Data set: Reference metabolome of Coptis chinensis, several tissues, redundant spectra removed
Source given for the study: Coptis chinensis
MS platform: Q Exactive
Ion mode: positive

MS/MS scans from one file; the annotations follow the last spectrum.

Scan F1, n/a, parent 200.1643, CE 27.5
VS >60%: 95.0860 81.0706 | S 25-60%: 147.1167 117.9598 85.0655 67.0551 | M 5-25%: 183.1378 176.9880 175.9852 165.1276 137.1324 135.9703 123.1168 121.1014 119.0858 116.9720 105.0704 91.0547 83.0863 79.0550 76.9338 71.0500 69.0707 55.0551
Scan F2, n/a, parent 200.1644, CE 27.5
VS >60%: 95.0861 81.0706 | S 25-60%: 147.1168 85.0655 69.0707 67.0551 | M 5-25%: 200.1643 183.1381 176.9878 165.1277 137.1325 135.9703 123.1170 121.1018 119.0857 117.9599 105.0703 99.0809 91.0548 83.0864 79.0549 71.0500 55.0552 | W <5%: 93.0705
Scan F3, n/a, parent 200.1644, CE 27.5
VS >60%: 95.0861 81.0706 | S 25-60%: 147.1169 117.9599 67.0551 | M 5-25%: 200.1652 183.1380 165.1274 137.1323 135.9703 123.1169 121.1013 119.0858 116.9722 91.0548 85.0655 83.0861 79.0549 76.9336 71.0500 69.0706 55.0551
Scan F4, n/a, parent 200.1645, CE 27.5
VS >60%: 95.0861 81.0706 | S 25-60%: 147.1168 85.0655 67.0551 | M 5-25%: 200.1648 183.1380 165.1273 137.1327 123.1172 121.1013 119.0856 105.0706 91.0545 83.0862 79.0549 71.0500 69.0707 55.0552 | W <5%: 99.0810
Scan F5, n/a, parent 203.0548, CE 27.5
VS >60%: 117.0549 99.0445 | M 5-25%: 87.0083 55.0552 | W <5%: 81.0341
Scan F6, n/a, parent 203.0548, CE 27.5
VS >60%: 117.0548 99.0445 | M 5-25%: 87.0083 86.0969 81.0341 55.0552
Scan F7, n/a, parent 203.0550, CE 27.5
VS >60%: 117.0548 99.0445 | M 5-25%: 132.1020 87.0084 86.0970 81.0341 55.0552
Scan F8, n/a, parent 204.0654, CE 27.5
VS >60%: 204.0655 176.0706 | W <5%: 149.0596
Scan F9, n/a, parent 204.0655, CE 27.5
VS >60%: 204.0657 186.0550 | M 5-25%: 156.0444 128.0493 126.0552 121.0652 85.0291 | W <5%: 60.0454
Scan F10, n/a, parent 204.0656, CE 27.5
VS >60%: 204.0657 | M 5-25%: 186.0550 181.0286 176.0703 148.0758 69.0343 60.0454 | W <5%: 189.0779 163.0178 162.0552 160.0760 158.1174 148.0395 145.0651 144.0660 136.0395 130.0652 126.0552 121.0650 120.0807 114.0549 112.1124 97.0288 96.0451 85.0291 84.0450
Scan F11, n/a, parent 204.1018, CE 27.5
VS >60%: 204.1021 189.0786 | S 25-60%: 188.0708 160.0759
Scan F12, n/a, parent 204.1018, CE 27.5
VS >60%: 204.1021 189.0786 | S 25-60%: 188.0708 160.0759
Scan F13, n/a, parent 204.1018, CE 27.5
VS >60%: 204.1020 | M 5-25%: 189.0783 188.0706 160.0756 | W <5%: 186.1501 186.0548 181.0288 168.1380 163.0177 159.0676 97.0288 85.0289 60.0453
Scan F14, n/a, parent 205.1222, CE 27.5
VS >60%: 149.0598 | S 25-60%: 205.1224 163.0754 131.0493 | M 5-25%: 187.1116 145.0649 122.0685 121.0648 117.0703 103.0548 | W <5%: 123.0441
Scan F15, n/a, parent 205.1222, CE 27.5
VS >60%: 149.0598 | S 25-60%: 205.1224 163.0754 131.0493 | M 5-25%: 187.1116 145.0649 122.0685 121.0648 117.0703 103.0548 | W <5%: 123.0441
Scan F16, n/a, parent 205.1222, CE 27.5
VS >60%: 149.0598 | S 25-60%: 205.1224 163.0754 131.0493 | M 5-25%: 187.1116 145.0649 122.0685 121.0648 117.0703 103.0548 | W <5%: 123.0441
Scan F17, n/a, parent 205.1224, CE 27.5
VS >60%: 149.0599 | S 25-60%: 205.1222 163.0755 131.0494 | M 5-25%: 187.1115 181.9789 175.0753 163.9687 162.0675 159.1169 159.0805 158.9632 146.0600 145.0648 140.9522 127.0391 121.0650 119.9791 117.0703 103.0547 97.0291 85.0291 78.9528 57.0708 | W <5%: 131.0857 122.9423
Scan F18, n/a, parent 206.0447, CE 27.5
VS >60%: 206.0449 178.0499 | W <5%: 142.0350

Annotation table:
F1 (200.1643): Composition C11H22NO2+; not identified further.
Peak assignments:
- m/z 55.0551 C4H7+
- m/z 67.0551 C5H7+
- m/z 69.0707 C5H9+
- m/z 71.0500 C4H7O+
- m/z 79.0550 C6H7+
- m/z 81.0706 C6H9+
- m/z 83.0863 C6H11+
- m/z 85.0655 C5H9O+
- m/z 91.0547 C7H7+
- m/z 95.0860 C7H11+
- m/z 105.0704 C8H9+ (loss of C3H13NO2)
- m/z 119.0858 C9H11+ (loss of C2H11NO2)
- m/z 121.1014 C9H13+ (loss of C2H9NO2)
- m/z 123.1168 C9H15+ (loss of C2H7NO2)
- m/z 137.1324 C10H17+ (loss of CH5NO2)
- m/z 147.1167 C11H15+ (loss of 2 H2O + NH3)
- m/z 165.1276 C11H17O+ (loss of H2O + NH3)
- m/z 183.1378 C11H19O2+ (loss of NH3)
F2 (200.1644): Composition C11H22NO2+; not identified further.
Peak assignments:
- m/z 55.0552 C4H7+
- m/z 67.0551 C5H7+
- m/z 69.0707 C5H9+
- m/z 71.0500 C4H7O+
- m/z 79.0549 C6H7+
- m/z 81.0706 C6H9+
- m/z 83.0864 C6H11+
- m/z 85.0655 C5H9O+
- m/z 91.0548 C7H7+
- m/z 93.0705 C7H9+
- m/z 95.0861 C7H11+
- m/z 99.0809 C6H11O+
- m/z 105.0703 C8H9+ (loss of C3H13NO2)
- m/z 119.0857 C9H11+ (loss of C2H11NO2)
- m/z 121.1018 C9H13+ (loss of C2H9NO2)
- m/z 123.1170 C9H15+ (loss of C2H7NO2)
- m/z 137.1325 C10H17+ (loss of CH5NO2)
- m/z 147.1168 C11H15+ (loss of 2 H2O + NH3)
- m/z 165.1277 C11H17O+ (loss of H2O + NH3)
- m/z 183.1381 C11H19O2+ (loss of NH3)
- m/z 200.1643 precursor
F3 (200.1644): Composition C11H22NO2+; not identified further.
Peak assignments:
- m/z 55.0551 C4H7+
- m/z 67.0551 C5H7+
- m/z 69.0706 C5H9+
- m/z 71.0500 C4H7O+
- m/z 79.0549 C6H7+
- m/z 81.0706 C6H9+
- m/z 83.0861 C6H11+
- m/z 85.0655 C5H9O+
- m/z 91.0548 C7H7+
- m/z 95.0861 C7H11+
- m/z 119.0858 C9H11+ (loss of C2H11NO2)
- m/z 121.1013 C9H13+ (loss of C2H9NO2)
- m/z 123.1169 C9H15+ (loss of C2H7NO2)
- m/z 137.1323 C10H17+ (loss of CH5NO2)
- m/z 147.1169 C11H15+ (loss of 2 H2O + NH3)
- m/z 165.1274 C11H17O+ (loss of H2O + NH3)
- m/z 183.1380 C11H19O2+ (loss of NH3)
- m/z 200.1652 precursor
F4 (200.1645): Composition C11H22NO2+; not identified further.
Peak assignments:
- m/z 55.0552 C4H7+
- m/z 67.0551 C5H7+
- m/z 69.0707 C5H9+
- m/z 71.0500 C4H7O+
- m/z 79.0549 C6H7+
- m/z 81.0706 C6H9+
- m/z 83.0862 C6H11+
- m/z 85.0655 C5H9O+
- m/z 91.0545 C7H7+
- m/z 95.0861 C7H11+
- m/z 99.0810 C6H11O+
- m/z 105.0706 C8H9+ (loss of C3H13NO2)
- m/z 119.0856 C9H11+ (loss of C2H11NO2)
- m/z 121.1013 C9H13+ (loss of C2H9NO2)
- m/z 123.1172 C9H15+ (loss of C2H7NO2)
- m/z 137.1327 C10H17+ (loss of CH5NO2)
- m/z 147.1168 C11H15+ (loss of 2 H2O + NH3)
- m/z 165.1273 C11H17O+ (loss of H2O + NH3)
- m/z 183.1380 C11H19O2+ (loss of NH3)
- m/z 200.1648 precursor
F5 (203.0548): Likely formula C8H10O6 ([M+H]+, ion C8H11O6+).
Peak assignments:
- m/z 55.0552 C4H7+
- m/z 81.0341 C5H5O+
- m/z 87.0083 C3H3O3+
- m/z 99.0445 C5H7O2+
- m/z 117.0549 C5H9O3+ (loss of C3H2O3)
F6 (203.0548): Composition C8H11O6+; not identified further.
Peak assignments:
- m/z 55.0552 C4H7+
- m/z 81.0341 C5H5O+
- m/z 87.0083 C3H3O3+
- m/z 99.0445 C5H7O2+
- m/z 117.0548 C5H9O3+ (loss of C3H2O3)
F7 (203.0550): Level 4: C8H10O6 | [M+H]+.
Peak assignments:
- m/z 55.0552 C4H7+
- m/z 81.0341 C5H5O+
- m/z 87.0084 C3H3O3+
- m/z 99.0445 C5H7O2+
- m/z 117.0548 C5H9O3+ (loss of C3H2O3)
F8 (204.0654): Composition C11H10NO3+; not identified further.
Peak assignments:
- m/z 149.0596 C9H9O2+ (loss of C2HNO)
- m/z 176.0706 C10H10NO2+ (loss of CO)
- m/z 204.0655 precursor
F9 (204.0655): Likely formula C11H9NO3 ([M+H]+, ion C11H10NO3+). Confidence 0.97.
Structure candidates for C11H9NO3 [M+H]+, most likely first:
- 43% [1,3]dioxolo[4,5-g]isoquinolin-5-ylmethanol, OCc1nccc2cc3c(cc12)OCO3
- 57% something else
Peak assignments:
- m/z 85.0291 C4H5O2+
- m/z 121.0652 C8H9O+ (loss of C3HNO2)
- m/z 128.0493 C9H6N+ (loss of C2H4O3)
- m/z 156.0444 C10H6NO+ (loss of CH4O2)
- m/z 186.0550 C11H8NO2+ (loss of H2O)
- m/z 204.0657 precursor
F10 (204.0656): Composition C11H10NO3+; not identified further.
Structure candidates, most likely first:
- 7% O=C1CCCNc2cc(C(=O)O)ccc2O1 as [M+H-H2O]+
- 3% 1-(4-hydroxyphenyl)-3-methylpyrrole-2,5-dione, CC1=CC(=O)N(c2ccc(O)cc2)C1=O as [M+H]+
- 90% something else
Peak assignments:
- m/z 69.0343 C4H5O+
- m/z 84.0450 C4H6NO+
- m/z 85.0291 C4H5O2+
- m/z 96.0451 C5H6NO+
- m/z 97.0288 C5H5O2+
- m/z 120.0807 C8H10N+ (loss of C3O3)
- m/z 121.0650 C8H9O+ (loss of C3HNO2)
- m/z 130.0652 C9H8N+ (loss of C2H2O3)
- m/z 136.0395 C7H6NO2+ (loss of C4H4O)
- m/z 145.0651 C10H9O+ (loss of CHNO2)
- m/z 148.0395 C8H6NO2+ (loss of C3H4O)
- m/z 148.0758 C9H10NO+ (loss of C2O2)
- m/z 160.0760 C10H10NO+ (loss of CO2)
- m/z 162.0552 C9H8NO2+ (loss of C2H2O)
- m/z 176.0703 C10H10NO2+ (loss of CO)
- m/z 186.0550 C11H8NO2+ (loss of H2O)
- m/z 204.0657 precursor
F11 (204.1018): Composition C12H14NO2+; not identified further.
Peak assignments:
- m/z 160.0759 C10H10NO+ (loss of C2H4O)
- m/z 188.0708 C11H10NO2+ (loss of CH4)
- m/z 189.0786 C11H11NO2+•
- m/z 204.1021 precursor
F12 (204.1018): Composition C12H14NO2+; not identified further.
Peak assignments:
- m/z 160.0759 C10H10NO+ (loss of C2H4O)
- m/z 188.0708 C11H10NO2+ (loss of CH4)
- m/z 189.0786 C11H11NO2+•
- m/z 204.1021 precursor
F13 (204.1018): Composition C12H14NO2+; not identified further.
Peak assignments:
- m/z 60.0453 C2H6NO+
- m/z 85.0289 C4H5O2+
- m/z 97.0288 C5H5O2+
- m/z 160.0756 C10H10NO+ (loss of C2H4O)
- m/z 188.0706 C11H10NO2+ (loss of CH4)
- m/z 189.0783 C11H11NO2+•
- m/z 204.1020 precursor
F14 (205.1222): Composition C13H17O2+; not identified further.
Peak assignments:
- m/z 103.0548 C8H7+
- m/z 117.0703 C9H9+ (loss of C4H8O2)
- m/z 121.0648 C8H9O+ (loss of C5H8O)
- m/z 123.0441 C7H7O2+ (loss of C6H10)
- m/z 131.0493 C9H7O+ (loss of C4H10O)
- m/z 145.0649 C10H9O+ (loss of C3H8O)
- m/z 149.0598 C9H9O2+ (loss of C4H8)
- m/z 163.0754 C10H11O2+ (loss of C3H6)
- m/z 187.1116 C13H15O+ (loss of H2O)
- m/z 205.1224 precursor
F15 (205.1222): Composition C13H17O2+; not identified further.
Peak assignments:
- m/z 103.0548 C8H7+
- m/z 117.0703 C9H9+ (loss of C4H8O2)
- m/z 121.0648 C8H9O+ (loss of C5H8O)
- m/z 123.0441 C7H7O2+ (loss of C6H10)
- m/z 131.0493 C9H7O+ (loss of C4H10O)
- m/z 145.0649 C10H9O+ (loss of C3H8O)
- m/z 149.0598 C9H9O2+ (loss of C4H8)
- m/z 163.0754 C10H11O2+ (loss of C3H6)
- m/z 187.1116 C13H15O+ (loss of H2O)
- m/z 205.1224 precursor
F16 (205.1222): Composition C13H17O2+; not identified further. Confidence 0.99.
Peak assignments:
- m/z 103.0548 C8H7+
- m/z 117.0703 C9H9+ (loss of C4H8O2)
- m/z 121.0648 C8H9O+ (loss of C5H8O)
- m/z 123.0441 C7H7O2+ (loss of C6H10)
- m/z 131.0493 C9H7O+ (loss of C4H10O)
- m/z 145.0649 C10H9O+ (loss of C3H8O)
- m/z 149.0598 C9H9O2+ (loss of C4H8)
- m/z 163.0754 C10H11O2+ (loss of C3H6)
- m/z 187.1116 C13H15O+ (loss of H2O)
- m/z 205.1224 precursor
F17 (205.1224): Composition C13H17O2+; not identified further.
Peak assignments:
- m/z 57.0708 C4H9+
- m/z 85.0291 C4H5O2+
- m/z 97.0291 C5H5O2+
- m/z 103.0547 C8H7+
- m/z 117.0703 C9H9+ (loss of C4H8O2)
- m/z 121.0650 C8H9O+ (loss of C5H8O)
- m/z 131.0494 C9H7O+ (loss of C4H10O)
- m/z 131.0857 C10H11+ (loss of C3H6O2)
- m/z 145.0648 C10H9O+ (loss of C3H8O)
- m/z 149.0599 C9H9O2+ (loss of C4H8)
- m/z 159.0805 C11H11O+ (loss of C2H6O)
- m/z 159.1169 C12H15+ (loss of CH2O2)
- m/z 163.0755 C10H11O2+ (loss of C3H6)
- m/z 175.0753 C11H11O2+ (loss of C2H6)
- m/z 187.1115 C13H15O+ (loss of H2O)
- m/z 205.1222 precursor
F18 (206.0447): Likely formula C10H7NO4 ([M+H]+, ion C10H8NO4+). Class: Quinolines and derivatives. Confidence 0.99.
Structure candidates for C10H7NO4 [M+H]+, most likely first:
- 34% xanthurenic acid, O=C(O)c1cc(O)c2cccc(O)c2n1
- 8% 6-hydroxykynurenic acid, O=C(O)c1cc(=O)c2cc(O)ccc2[nH]1
- 5% 5-hydroxy-1-oxo-2H-isoquinoline-3-carboxylic acid, O=C(O)c1cc2c(O)cccc2c(=O)[nH]1
- 53% something else
Peak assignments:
- m/z 178.0499 C9H8NO3+ (loss of CO)
- m/z 206.0449 precursor
